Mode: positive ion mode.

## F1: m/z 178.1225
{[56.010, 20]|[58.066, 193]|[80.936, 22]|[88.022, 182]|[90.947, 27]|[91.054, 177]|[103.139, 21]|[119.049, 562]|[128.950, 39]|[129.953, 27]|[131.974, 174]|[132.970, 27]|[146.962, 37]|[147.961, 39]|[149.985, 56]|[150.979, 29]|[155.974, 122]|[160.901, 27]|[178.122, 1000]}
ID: Ion formula C11H16NO+; adduct and structure open. tR 3.5 min.
Chance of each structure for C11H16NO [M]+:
  23% trimethyl(phenacyl)azanium, C[N+](C)(C)CC(=O)c1ccccc1
  18% (3-formylphenyl)methyl-trimethylazanium, C[N+](C)(C)Cc1cccc(C=O)c1
  17% (2-formylphenyl)methyl-trimethylazanium, C[N+](C)(C)Cc1ccccc1C=O
  4% (4-formylphenyl)methyl-trimethylazanium, C[N+](C)(C)Cc1ccc(C=O)cc1
  38% other
Peak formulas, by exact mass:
  58.066 C3H8N+
  91.054 C7H7+
  119.049 C8H7O+
  178.122 precursor

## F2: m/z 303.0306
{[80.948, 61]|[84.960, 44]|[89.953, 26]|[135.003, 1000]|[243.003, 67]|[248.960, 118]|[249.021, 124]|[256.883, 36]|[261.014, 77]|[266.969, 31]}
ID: Unassigned. tR 0.4 min.

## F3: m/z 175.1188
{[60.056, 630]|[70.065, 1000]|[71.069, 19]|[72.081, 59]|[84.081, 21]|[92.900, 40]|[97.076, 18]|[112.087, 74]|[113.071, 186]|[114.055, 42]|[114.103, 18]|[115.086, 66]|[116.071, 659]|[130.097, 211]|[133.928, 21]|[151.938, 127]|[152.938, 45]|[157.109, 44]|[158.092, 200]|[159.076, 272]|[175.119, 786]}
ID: [M+H]+ of Arginine (C6H14N4O2); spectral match. C(CCNC(=N)N)C(N)C(=O)O Isomers are not excluded. tR 0.3 min.
Peak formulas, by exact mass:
  70.065 C4H8N+
  72.081 C4H10N+
  112.087 C5H10N3+
  113.071 C5H9N2O+
  114.103 C5H12N3+
  115.086 C5H11N2O+
  116.071 C5H10NO2+
  130.097 C5H12N3O+
  157.109 C6H13N4O+
  158.092 C6H12N3O2+
  175.119 precursor

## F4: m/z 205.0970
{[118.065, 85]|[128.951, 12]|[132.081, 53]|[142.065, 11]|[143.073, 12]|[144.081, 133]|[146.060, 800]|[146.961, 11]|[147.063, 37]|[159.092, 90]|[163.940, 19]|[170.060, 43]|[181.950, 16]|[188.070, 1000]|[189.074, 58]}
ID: C11H12N2O2, seen as [M+H]+. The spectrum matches Tryptophan, NC(Cc1c[nH]c2ccccc12)C(=O)O (MSI level 2). The isomer O=C(O)CNCc1c[nH]c2ccccc12 fits about as well. tR 1.6 min.
Peak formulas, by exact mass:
  118.065 C8H8N+
  132.081 C9H10N+
  142.065 C10H8N+
  144.081 C10H10N+
  146.060 C9H8NO+
  159.092 C10H11N2+
  170.060 C11H8NO+
  188.070 C11H10NO2+

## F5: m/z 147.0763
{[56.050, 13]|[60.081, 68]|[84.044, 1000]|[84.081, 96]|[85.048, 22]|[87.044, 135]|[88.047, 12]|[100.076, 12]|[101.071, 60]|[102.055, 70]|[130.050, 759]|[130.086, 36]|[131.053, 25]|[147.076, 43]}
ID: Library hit: Glutamine; C5H10N2O3; [M+H]+; NC(=O)CCC(N)C(=O)O. tR 0.3 min.
Peak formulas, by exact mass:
  56.050 C3H6N+
  84.044 C4H6NO+
  101.071 C4H9N2O+
  102.055 C4H8NO2+
  130.050 C5H8NO3+
  147.076 precursor

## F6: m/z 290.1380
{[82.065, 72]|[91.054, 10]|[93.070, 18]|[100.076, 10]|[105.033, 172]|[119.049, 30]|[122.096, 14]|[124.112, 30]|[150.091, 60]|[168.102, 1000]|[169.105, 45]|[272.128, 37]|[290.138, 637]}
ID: Level 2: Benzoylecgonine | C16H19NO4 | [M+H]+ | C12CCC(CC(OC(=O)c3ccccc3)C1C(=O)O)N2C. tR 3.9 min.
Peak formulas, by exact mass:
  82.065 C5H8N+
  91.054 C7H7+
  93.070 C7H9+
  100.076 C5H10NO+
  105.033 C7H5O+ benzoyl
  119.049 C8H7O+
  122.096 C8H12N+
  124.112 C8H14N+
  150.091 C9H12NO+
  168.102 C9H14NO2+
  272.128 C16H18NO3+
  290.138 precursor

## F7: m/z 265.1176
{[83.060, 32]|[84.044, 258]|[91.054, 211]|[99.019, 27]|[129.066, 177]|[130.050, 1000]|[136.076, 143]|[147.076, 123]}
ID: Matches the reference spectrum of Phenylacetylglutamine. Formula C13H16N2O4, ion [M+H]+, structure N=C(O)CCC(N=C(O)Cc1ccccc1)C(=O)O. tR 3.3 min.
Peak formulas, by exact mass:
  83.060 C4H7N2+
  84.044 C4H6NO+
  91.054 C7H7+ benzyl/tropylium
  129.066 C5H9N2O2+
  130.050 C5H8NO3+
  136.076 C8H10NO+
  147.076 C5H11N2O3+

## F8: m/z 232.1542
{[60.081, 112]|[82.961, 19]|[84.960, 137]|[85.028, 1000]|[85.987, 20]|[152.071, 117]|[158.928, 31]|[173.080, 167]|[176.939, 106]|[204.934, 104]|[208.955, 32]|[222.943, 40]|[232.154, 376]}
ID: Level 3: CAR 4:0 | C11H21NO4 | [M+H]+. Branching and the place of the chain on the backbone are not determined. tR 1.0 min.
Peak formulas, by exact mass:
  60.081 C3H10N+
  85.028 C4H5O2+
  152.071 C8H10NO2+
  173.080 C8H13O4+
  232.154 precursor

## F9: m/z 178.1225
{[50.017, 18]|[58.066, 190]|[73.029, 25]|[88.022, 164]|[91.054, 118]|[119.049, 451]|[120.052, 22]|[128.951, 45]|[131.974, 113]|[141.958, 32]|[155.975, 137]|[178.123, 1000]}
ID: Ion formula C11H16NO+; adduct and structure open. tR 4.0 min.
Chance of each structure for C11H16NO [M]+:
  30% (2-formylphenyl)methyl-trimethylazanium, C[N+](C)(C)Cc1ccccc1C=O
  27% (3-formylphenyl)methyl-trimethylazanium, C[N+](C)(C)Cc1cccc(C=O)c1
  10% trimethyl(phenacyl)azanium, C[N+](C)(C)CC(=O)c1ccccc1
  8% (4-formylphenyl)methyl-trimethylazanium, C[N+](C)(C)Cc1ccc(C=O)cc1
  25% other
Peak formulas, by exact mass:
  58.066 C3H8N+
  91.054 C7H7+
  119.049 C8H7O+
  178.123 precursor

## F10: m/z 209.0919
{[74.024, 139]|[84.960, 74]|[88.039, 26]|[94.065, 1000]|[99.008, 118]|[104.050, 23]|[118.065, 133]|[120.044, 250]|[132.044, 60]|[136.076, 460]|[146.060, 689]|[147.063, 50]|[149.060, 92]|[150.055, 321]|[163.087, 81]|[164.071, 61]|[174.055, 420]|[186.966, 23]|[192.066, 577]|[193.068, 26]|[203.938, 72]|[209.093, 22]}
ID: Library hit: Kynurenine; C10H12N2O3; [M+H]+; Nc1ccccc1C(=O)CC(N)C(=O)O. tR 0.8 min.
Peak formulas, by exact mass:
  74.024 C2H4NO2+
  88.039 C3H6NO2+
  94.065 C6H8N+
  99.008 C4H3O3+
  104.050 C7H6N+
  118.065 C8H8N+
  120.044 C7H6NO+
  132.044 C8H6NO+
  136.076 C8H10NO+
  146.060 C9H8NO+
  150.055 C8H8NO2+
  163.087 C9H11N2O+
  164.071 C9H10NO2+
  174.055 C10H8NO2+
  192.066 C10H10NO3+
  209.093 precursor

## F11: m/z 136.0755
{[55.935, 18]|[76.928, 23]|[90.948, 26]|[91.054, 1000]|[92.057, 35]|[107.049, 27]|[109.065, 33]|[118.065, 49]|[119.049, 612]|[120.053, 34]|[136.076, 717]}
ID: Ion formula C8H10NO+; adduct and structure open. May be an in-source fragment. tR 0.5 min.
Peak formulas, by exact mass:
  91.054 C7H7+
  118.065 C8H8N+
  119.049 C8H7O+
  136.076 precursor

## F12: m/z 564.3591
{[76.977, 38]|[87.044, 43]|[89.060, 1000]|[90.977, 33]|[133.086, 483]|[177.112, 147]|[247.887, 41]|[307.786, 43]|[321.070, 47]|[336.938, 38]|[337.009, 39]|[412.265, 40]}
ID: [M+NH4]+ of C24H50O13: dodecaethylene glycol, OCCOCCOCCOCCOCCOCCOCCOCCOCCOCCOCCOCCO. tR 4.3 min.
Chance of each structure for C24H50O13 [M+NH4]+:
  95% dodecaethylene glycol, OCCOCCOCCOCCOCCOCCOCCOCCOCCOCCOCCOCCO
  5% other
Peak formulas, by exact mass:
  87.044 C4H7O2+
  89.060 C4H9O2+
  133.086 C6H13O3+
  177.112 C8H17O4+

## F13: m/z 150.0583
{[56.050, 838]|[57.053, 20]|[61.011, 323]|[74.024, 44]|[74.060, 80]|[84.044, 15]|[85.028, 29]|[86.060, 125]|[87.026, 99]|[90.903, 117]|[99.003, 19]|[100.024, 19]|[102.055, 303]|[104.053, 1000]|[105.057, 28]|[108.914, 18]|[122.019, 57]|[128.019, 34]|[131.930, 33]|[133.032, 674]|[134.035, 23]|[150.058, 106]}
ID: Putatively Methionine (C5H11NO2S, [M+H]+): CSCCC(N)C(=O)O Regioisomers cannot be ruled out by MS2. tR 0.4 min.
Peak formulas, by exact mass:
  56.050 C3H6N+
  61.011 C2H5S+
  74.024 C2H4NO2+
  74.060 C3H8NO+
  84.044 C4H6NO+
  85.028 C4H5O2+
  87.026 C4H7S+
  102.055 C4H8NO2+
  104.053 C4H10NS+
  133.032 C5H9O2S+
  150.058 precursor

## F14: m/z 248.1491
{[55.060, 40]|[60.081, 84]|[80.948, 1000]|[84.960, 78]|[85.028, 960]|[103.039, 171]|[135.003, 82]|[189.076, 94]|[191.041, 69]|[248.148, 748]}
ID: Fragments are those of a acylcarnitine. Mass fits CAR 4:0;O, C11H21NO5, as [M+H]+. tR 0.4 min.
Peak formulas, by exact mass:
  60.081 C3H10N+
  85.028 C4H5O2+
  103.039 C4H7O3+
  189.076 C8H13O5+
  248.148 precursor

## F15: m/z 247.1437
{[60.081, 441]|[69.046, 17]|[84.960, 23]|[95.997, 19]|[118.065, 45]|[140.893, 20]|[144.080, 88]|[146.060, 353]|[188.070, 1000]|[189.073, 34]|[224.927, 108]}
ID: Level 2: Hypaphorine | C14H18N2O2 | [M+H]+ | C[N+](C)(C)C(Cc1c[nH]c2ccccc12)C(=O)[O-]. tR 2.6 min.
Peak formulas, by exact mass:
  60.081 C3H10N+ protonated trimethylamine
  118.065 C8H8N+
  144.080 C10H10N+
  146.060 C9H8NO+
  188.070 C11H10NO2+

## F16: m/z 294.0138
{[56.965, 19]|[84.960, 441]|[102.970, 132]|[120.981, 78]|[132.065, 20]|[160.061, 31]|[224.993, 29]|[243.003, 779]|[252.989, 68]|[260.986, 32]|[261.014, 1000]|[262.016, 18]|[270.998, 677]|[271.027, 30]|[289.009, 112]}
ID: Unknown. tR 0.4 min.

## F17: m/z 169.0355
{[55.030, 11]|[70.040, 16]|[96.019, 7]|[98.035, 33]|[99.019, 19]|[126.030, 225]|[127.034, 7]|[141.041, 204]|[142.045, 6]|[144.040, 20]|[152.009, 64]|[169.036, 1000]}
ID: [M+H]+ of Uric acid (C5H4N4O3); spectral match. O=c1[nH]c(=O)c2[nH]c(=O)[nH]c2[nH]1 Stereochemistry is not determined. tR 0.4 min.
Peak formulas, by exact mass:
  96.019 C3H2N3O+
  98.035 C3H4N3O+
  99.019 C3H3N2O2+
  126.030 C4H4N3O2+
  141.041 C4H5N4O2+
  169.036 precursor

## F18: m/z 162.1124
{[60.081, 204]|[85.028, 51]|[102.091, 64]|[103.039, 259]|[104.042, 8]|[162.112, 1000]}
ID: Ion formula C7H16NO3+; adduct and structure open. tR 0.3 min.
Peak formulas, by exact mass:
  60.081 C3H10N+
  85.028 C4H5O2+
  102.091 C5H12NO+
  103.039 C4H7O3+
  162.112 precursor

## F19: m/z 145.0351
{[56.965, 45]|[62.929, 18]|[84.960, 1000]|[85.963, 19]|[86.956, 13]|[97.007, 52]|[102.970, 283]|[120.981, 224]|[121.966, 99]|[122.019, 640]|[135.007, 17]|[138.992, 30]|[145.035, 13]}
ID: Not annotated. tR 2.2 min.

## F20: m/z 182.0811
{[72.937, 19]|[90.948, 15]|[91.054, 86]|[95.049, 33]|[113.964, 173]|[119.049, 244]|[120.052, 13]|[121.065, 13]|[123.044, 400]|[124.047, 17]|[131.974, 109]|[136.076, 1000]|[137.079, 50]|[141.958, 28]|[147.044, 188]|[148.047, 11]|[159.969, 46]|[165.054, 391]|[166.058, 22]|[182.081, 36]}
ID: Level 2: Tyrosine | C9H11NO3 | [M+H]+ | NC(Cc1ccc(O)cc1)C(=O)O. tR 0.4 min.
Peak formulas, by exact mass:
  91.054 C7H7+
  95.049 C6H7O+
  119.049 C8H7O+
  121.065 C8H9O+
  123.044 C7H7O2+
  136.076 C8H10NO+
  147.044 C9H7O2+
  165.054 C9H9O3+
  182.081 precursor

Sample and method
Organism or sample type: Homo sapiens
Instrument: Q Exactive
Study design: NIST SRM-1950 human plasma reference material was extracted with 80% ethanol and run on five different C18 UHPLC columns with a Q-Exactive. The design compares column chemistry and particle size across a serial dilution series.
Method: Luna 1.6 um C18 Polar
Extract: 80% ethanol
Dose: dilution factor 25
Material: serum (NIST SRM 1950)
Dataset: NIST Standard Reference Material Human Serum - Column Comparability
Tags: GNPS, NIST, Serum, Chromatography
